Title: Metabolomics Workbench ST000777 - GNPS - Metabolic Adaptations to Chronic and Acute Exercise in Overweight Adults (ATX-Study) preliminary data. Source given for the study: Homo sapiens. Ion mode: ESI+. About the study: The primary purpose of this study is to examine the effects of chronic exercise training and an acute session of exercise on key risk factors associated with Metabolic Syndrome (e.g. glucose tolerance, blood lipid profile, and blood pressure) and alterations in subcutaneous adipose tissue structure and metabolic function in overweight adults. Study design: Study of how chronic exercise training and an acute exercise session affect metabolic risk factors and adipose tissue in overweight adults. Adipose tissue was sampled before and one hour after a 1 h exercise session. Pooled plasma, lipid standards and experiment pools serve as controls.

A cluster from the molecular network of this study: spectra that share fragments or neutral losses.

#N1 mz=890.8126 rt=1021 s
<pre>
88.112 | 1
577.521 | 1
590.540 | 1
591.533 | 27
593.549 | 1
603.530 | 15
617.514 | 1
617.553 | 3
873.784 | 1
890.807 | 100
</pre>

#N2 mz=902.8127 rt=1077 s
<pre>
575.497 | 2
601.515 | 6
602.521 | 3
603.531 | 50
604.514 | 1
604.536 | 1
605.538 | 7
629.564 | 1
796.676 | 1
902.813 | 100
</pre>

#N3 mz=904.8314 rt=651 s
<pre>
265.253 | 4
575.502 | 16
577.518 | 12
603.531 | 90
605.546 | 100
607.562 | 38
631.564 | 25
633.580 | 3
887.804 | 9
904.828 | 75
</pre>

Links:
N3 vs N1: delta m/z 14.019, +CH2
N3 vs N2: delta m/z 2.019, +H2

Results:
N3: Lipid: TG 54:2 (C57H106O6, [M+NH4]+).
N1: triacylglycerol; TG 53:2; C56H104O6; [M+NH4]+. Only the total of carbons and double bonds is known.
N2: triacylglycerol; TG 54:3; C57H104O6; [M+NH4]+.
